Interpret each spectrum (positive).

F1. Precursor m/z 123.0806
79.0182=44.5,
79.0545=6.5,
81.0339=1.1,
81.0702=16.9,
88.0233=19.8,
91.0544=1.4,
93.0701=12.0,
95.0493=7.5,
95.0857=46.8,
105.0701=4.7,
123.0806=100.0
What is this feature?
Ion C8H11O+, likely [M+H]+ of C8H10O; structure open. Elutes at 1.4 min.
Possible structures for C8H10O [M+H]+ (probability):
4-Ethylphenol, CCc1ccc(O)cc1: 0.03
1-Phenylethanol, CC(O)c1ccccc1: 0.03
2-Methylbenzyl alcohol, Cc1ccccc1CO: 0.03
2,6-Xylenol, Cc1cccc(C)c1O: 0.03
something else: 0.88
Peak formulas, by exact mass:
105.0701: C8H9+
95.0857: C7H11+
95.0493: C6H7O+
93.0701: C7H9+
81.0702: C6H9+
79.0545: C6H7+
79.0182: C5H3O+

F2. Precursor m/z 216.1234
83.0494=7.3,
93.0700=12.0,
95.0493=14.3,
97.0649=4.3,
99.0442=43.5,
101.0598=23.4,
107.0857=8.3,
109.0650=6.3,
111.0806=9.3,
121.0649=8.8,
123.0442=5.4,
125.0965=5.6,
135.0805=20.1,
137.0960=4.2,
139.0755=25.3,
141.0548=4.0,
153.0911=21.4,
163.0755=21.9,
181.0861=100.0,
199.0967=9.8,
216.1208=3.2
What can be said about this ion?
Composition C10H18NO4+; not identified further. Elutes at 1.4 min.
Peak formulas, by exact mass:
216.1208: precursor
199.0967: C10H15O4+
181.0861: C10H13O3+
163.0755: C10H11O2+
153.0911: C9H13O2+
141.0548: C7H9O3+
139.0755: C8H11O2+
137.0960: C9H13O+
123.0442: C7H7O2+
121.0649: C8H9O+
111.0806: C7H11O+
109.0650: C7H9O+
107.0857: C8H11+
101.0598: C5H9O2+
99.0442: C5H7O2+
97.0649: C6H9O+
95.0493: C6H7O+
93.0700: C7H9+
83.0494: C5H7O+

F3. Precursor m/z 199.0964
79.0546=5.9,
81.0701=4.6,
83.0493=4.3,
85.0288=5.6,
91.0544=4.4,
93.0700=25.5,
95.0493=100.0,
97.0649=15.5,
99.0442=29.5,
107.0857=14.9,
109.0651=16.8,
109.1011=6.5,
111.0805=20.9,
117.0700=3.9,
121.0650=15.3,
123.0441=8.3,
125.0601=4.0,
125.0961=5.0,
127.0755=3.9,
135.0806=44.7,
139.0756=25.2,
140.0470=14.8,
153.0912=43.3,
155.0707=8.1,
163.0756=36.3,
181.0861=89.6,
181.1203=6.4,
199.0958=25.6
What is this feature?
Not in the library, but it fragments like 7,8-dihydroxy-3,5,7-trimethyl-8,8a-dihydro-1H-isochromen-6(7H)-one (CC1=CC2=C(C)C(=O)C(C)(O)C(O)C2CO1) offset by -26.0157 = -C2H2. 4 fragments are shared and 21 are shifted. So [M+H]+ of C10H14O4. The scaffold is a hypothesis. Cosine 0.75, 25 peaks. Elutes at 1.4 min.
Peak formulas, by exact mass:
199.0958: precursor
181.0861: C10H13O3+
163.0756: C10H11O2+
153.0912: C9H13O2+
139.0756: C8H11O2+
123.0441: C7H7O2+
121.0650: C8H9O+
117.0700: C9H9+
111.0805: C7H11O+
109.1011: C8H13+
109.0651: C7H9O+
107.0857: C8H11+
97.0649: C6H9O+
95.0493: C6H7O+
93.0700: C7H9+
91.0544: C7H7+
83.0493: C5H7O+
81.0701: C6H9+
79.0546: C6H7+

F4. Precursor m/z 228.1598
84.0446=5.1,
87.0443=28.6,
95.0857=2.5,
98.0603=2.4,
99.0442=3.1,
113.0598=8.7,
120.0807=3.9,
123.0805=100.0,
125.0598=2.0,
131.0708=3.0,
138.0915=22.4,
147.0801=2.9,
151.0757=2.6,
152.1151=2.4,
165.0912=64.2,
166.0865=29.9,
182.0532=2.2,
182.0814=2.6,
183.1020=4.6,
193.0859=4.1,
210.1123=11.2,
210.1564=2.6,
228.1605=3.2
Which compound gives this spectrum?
Composition C12H22NO3+; not identified further. Elutes at 1.5 min.
Peak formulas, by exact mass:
228.1605: precursor
183.1020: C10H15O3+
166.0865: C9H12NO2+
165.0912: C10H13O2+
138.0915: C8H12NO+
113.0598: C6H9O2+
87.0443: C4H7O2+
84.0446: C4H6NO+

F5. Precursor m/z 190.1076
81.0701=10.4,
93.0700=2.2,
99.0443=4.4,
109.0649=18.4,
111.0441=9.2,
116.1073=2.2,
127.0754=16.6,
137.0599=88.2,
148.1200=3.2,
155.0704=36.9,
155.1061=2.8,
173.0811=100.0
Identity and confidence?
Composition C8H16NO4+; not identified further. Elutes at 1.5 min.
Peak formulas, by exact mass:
173.0811: C8H13O4+
155.0704: C8H11O3+
137.0599: C8H9O2+
127.0754: C7H11O2+
111.0441: C6H7O2+
109.0649: C7H9O+
99.0443: C5H7O2+
81.0701: C6H9+

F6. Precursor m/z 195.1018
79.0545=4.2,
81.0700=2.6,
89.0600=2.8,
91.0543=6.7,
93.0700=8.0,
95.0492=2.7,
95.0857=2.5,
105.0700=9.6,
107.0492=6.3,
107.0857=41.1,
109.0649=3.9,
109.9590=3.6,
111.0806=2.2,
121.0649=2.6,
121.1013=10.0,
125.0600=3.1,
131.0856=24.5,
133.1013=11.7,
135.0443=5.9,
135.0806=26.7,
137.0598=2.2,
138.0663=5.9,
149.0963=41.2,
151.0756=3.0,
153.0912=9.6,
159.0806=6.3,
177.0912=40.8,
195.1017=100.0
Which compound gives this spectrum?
Composition C11H15O3+; not identified further. Elutes at 1.5 min.
Peak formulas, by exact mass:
195.1017: precursor
177.0912: C11H13O2+
159.0806: C11H11O+
153.0912: C9H13O2+
151.0756: C9H11O2+
137.0598: C8H9O2+
135.0443: C8H7O2+
131.0856: C10H11+
125.0600: C7H9O2+
121.0649: C8H9O+
111.0806: C7H11O+
109.0649: C7H9O+
107.0857: C8H11+
107.0492: C7H7O+
105.0700: C8H9+
95.0857: C7H11+
95.0492: C6H7O+
93.0700: C7H9+
91.0543: C7H7+
81.0700: C6H9+
79.0545: C6H7+

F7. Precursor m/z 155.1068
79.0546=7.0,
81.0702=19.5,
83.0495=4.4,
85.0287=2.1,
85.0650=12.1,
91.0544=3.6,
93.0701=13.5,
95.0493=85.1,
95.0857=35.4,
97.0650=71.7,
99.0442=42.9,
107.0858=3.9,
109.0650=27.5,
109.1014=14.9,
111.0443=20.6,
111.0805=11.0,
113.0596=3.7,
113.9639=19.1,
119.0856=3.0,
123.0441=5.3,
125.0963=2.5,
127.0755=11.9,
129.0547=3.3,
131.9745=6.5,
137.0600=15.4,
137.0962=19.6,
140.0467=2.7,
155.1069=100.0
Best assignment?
Composition C9H15O2+; not identified further. Elutes at 1.5 min.
Peak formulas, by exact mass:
155.1069: precursor
137.0962: C9H13O+
127.0755: C7H11O2+
113.0596: C6H9O2+
111.0805: C7H11O+
111.0443: C6H7O2+
109.1014: C8H13+
109.0650: C7H9O+
107.0858: C8H11+
99.0442: C5H7O2+
97.0650: C6H9O+
95.0857: C7H11+
95.0493: C6H7O+
93.0701: C7H9+
91.0544: C7H7+
85.0650: C5H9O+
83.0495: C5H7O+
81.0702: C6H9+
79.0546: C6H7+

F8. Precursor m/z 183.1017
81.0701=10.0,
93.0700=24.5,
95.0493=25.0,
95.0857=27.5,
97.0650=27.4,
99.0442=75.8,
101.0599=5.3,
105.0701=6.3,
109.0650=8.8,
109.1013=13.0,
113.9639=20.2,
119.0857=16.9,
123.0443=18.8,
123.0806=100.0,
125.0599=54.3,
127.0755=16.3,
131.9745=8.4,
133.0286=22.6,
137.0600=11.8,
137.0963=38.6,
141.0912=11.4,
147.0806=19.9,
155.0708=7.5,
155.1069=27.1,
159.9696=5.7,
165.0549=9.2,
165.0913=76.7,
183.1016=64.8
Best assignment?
Composition C10H15O3+; not identified further. Elutes at 1.5 min.
Peak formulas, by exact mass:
183.1016: precursor
165.0913: C10H13O2+
155.1069: C9H15O2+
155.0708: C8H11O3+
147.0806: C10H11O+
141.0912: C8H13O2+
137.0963: C9H13O+
137.0600: C8H9O2+
127.0755: C7H11O2+
125.0599: C7H9O2+
123.0443: C7H7O2+
119.0857: C9H11+
109.1013: C8H13+
109.0650: C7H9O+
105.0701: C8H9+
101.0599: C5H9O2+
99.0442: C5H7O2+
97.0650: C6H9O+
95.0857: C7H11+
95.0493: C6H7O+
93.0700: C7H9+
81.0701: C6H9+

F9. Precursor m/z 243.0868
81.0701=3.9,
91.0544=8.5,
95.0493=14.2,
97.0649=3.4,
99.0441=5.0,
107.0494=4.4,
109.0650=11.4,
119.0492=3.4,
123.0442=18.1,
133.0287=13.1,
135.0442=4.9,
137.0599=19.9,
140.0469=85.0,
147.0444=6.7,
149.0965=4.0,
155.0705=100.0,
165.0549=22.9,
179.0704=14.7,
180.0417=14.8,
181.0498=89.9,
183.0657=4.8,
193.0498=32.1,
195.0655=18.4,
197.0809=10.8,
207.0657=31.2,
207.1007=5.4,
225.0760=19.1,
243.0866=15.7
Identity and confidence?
Ion C11H15O6+, likely [M+H]+ of C11H14O6; structure open. Class: Organooxygen compounds. Elutes at 1.5 min.
Possible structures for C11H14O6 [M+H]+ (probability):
2,3-dihydroxy-1-(4-hydroxy-3,5-dimethoxyphenyl)propan-1-one, COc1cc(C(=O)C(O)CO)cc(OC)c1O: 0.48
methyl 2-hydroxy-2-(4-hydroxy-3,5-dimethoxyphenyl)acetate, COC(=O)C(O)c1cc(OC)c(O)c(OC)c1: 0.04
something else: 0.48
Peak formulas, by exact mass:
243.0866: precursor
225.0760: C11H13O5+
207.0657: C11H11O4+
197.0809: C10H13O4+
195.0655: C10H11O4+
193.0498: C10H9O4+
183.0657: C9H11O4+
181.0498: C9H9O4+
180.0417: C9H8O4+•
179.0704: C10H11O3+
165.0549: C9H9O3+
155.0705: C8H11O3+
147.0444: C9H7O2+
140.0469: C7H8O3+•
137.0599: C8H9O2+
135.0442: C8H7O2+
133.0287: C8H5O2+
123.0442: C7H7O2+
109.0650: C7H9O+
107.0494: C7H7O+
99.0441: C5H7O2+
95.0493: C6H7O+
91.0544: C7H7+

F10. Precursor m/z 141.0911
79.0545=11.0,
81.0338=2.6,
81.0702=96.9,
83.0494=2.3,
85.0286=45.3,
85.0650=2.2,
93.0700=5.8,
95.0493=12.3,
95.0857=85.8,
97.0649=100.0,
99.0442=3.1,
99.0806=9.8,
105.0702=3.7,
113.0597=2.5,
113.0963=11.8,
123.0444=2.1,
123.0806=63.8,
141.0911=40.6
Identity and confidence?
Composition C8H13O2+; not identified further. Elutes at 1.5 min.
Peak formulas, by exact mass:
141.0911: precursor
113.0963: C7H13O+
99.0806: C6H11O+
97.0649: C6H9O+
95.0857: C7H11+
95.0493: C6H7O+
93.0700: C7H9+
85.0286: C4H5O2+
81.0702: C6H9+
79.0545: C6H7+

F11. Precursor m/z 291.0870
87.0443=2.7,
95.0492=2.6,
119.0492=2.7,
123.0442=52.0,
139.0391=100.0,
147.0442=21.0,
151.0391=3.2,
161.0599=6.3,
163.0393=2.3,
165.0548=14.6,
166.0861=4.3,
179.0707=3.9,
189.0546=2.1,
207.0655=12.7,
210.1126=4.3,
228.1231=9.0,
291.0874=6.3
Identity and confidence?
Putatively epicatechin (C15H14O6, [M+H]+): c12cc(O)cc(O)c1CC(O)C(c1ccc(O)c(O)c1)O2 Ambiguous: 3`,4,4`,5,7-Pentahydroxyflavan (Oc1cc(O)c2c(c1)OC(c1ccc(O)c(O)c1)CC2O) fits too. Compound class: Phenylpropanoids and polyketides > Flavonoids. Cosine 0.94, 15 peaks. Elutes at 1.5 min.
Peak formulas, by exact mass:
291.0874: precursor
207.0655: C11H11O4+
189.0546: C11H9O3+
179.0707: C10H11O3+
165.0548: C9H9O3+
163.0393: C9H7O3+
161.0599: C10H9O2+
151.0391: C8H7O3+
147.0442: C9H7O2+
139.0391: C7H7O3+
123.0442: C7H7O2+
119.0492: C8H7O+
95.0492: C6H7O+

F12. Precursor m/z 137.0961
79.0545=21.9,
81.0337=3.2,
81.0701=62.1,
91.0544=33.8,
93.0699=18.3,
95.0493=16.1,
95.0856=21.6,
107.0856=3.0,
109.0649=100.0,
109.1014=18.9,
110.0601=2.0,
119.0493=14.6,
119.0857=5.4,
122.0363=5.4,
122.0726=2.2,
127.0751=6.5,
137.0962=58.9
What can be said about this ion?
Composition C9H13O+; not identified further. Elutes at 1.5 min.
Peak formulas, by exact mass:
137.0962: precursor
119.0857: C9H11+
109.1014: C8H13+
109.0649: C7H9O+
95.0856: C7H11+
95.0493: C6H7O+
93.0699: C7H9+
91.0544: C7H7+
81.0701: C6H9+
79.0545: C6H7+

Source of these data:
MS platform: Q Exactive
Run type: blank
Title: Homechem LCMS data
Tags: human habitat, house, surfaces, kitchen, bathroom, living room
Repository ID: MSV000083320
